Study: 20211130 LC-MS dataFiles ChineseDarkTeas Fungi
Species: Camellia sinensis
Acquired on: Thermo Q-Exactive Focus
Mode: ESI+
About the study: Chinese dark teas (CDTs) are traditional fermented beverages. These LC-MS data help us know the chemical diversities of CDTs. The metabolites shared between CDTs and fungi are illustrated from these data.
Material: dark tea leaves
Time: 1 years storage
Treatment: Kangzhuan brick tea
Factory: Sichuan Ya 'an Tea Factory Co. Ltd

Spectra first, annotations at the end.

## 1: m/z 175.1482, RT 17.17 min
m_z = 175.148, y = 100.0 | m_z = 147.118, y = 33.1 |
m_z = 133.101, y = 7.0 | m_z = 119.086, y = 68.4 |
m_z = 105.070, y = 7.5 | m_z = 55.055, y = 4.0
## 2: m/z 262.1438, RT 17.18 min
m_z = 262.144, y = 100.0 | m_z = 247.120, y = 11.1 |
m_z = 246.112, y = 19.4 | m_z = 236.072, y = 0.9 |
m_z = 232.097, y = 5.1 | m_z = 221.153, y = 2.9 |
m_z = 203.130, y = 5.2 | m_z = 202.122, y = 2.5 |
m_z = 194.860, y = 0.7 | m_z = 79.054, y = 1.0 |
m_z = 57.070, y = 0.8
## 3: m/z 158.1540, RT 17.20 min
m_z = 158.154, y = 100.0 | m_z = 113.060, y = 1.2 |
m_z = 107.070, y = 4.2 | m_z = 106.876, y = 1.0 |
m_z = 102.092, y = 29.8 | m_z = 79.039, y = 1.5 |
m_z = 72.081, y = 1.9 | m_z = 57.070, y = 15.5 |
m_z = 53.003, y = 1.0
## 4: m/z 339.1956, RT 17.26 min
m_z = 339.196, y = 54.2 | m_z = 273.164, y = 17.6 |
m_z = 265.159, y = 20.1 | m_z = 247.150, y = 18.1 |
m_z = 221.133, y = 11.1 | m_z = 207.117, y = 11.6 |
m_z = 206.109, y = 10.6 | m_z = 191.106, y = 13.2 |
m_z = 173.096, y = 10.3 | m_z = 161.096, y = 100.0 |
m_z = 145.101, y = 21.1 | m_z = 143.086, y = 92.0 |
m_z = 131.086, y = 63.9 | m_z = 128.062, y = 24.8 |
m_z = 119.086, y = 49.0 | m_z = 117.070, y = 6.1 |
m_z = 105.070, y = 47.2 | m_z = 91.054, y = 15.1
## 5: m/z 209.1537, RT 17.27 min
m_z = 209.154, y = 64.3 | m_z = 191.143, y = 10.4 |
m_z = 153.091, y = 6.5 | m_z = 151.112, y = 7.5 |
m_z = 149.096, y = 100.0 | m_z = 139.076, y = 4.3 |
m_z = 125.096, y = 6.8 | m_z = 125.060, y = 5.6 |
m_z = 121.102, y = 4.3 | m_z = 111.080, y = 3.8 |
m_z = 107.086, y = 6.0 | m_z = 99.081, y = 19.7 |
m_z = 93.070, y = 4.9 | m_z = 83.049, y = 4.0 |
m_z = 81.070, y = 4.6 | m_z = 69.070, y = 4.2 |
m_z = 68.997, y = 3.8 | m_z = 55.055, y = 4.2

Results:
1 (175.1482): Ion formula C13H19+; adduct and structure open. (p = 1.00).
Peaks: m/z 175.148 precursor; m/z 147.118 C11H15+; m/z 133.101 C10H13+; m/z 119.086 C9H11+; m/z 105.070 C8H9+; m/z 55.055 C4H7+
2 (262.1438): C15H20NO3+; most likely C15H19NO3 as [M+H]+. No structure assigned.
Peaks: m/z 262.144 precursor; m/z 247.120 C14H17NO3+•; m/z 246.112 C14H16NO3+; m/z 232.097 C13H14NO3+; m/z 203.130 C13H17NO+•; m/z 202.122 C13H16NO+; m/z 79.054 C6H7+; m/z 57.070 C4H9+
3 (158.1540): C9H20NO+; most likely C9H19NO as [M+H]+. No structure assigned. (p = 0.95).
Peaks: m/z 158.154 precursor; m/z 102.092 C5H12NO+; m/z 72.081 C4H10N+; m/z 57.070 C4H9+
4 (339.1956): Ion formula C22H27O3+; adduct and structure open. Class: Benzene and substituted derivatives. (p = 0.99).
Peaks: m/z 339.196 precursor; m/z 273.164 C21H21+; m/z 265.159 C19H21O+; m/z 221.133 C17H17+; m/z 207.117 C16H15+; m/z 206.109 C16H14+•; m/z 191.106 C12H15O2+; m/z 173.096 C12H13O+; m/z 161.096 C11H13O+; m/z 145.101 C11H13+; m/z 143.086 C11H11+; m/z 131.086 C10H11+; m/z 128.062 C10H8+•; m/z 119.086 C9H11+; m/z 117.070 C9H9+; m/z 105.070 C8H9+; m/z 91.054 C7H7+
5 (209.1537): C13H21O2+; most likely C13H20O2 as [M+H]+. No structure assigned.
Peaks: m/z 209.154 precursor; m/z 191.143 C13H19O+; m/z 153.091 C9H13O2+; m/z 151.112 C10H15O+; m/z 149.096 C10H13O+; m/z 139.076 C8H11O2+; m/z 125.096 C8H13O+; m/z 125.060 C7H9O2+; m/z 121.102 C9H13+; m/z 107.086 C8H11+; m/z 99.081 C6H11O+; m/z 93.070 C7H9+; m/z 83.049 C5H7O+; m/z 81.070 C6H9+; m/z 69.070 C5H9+; m/z 55.055 C4H7+
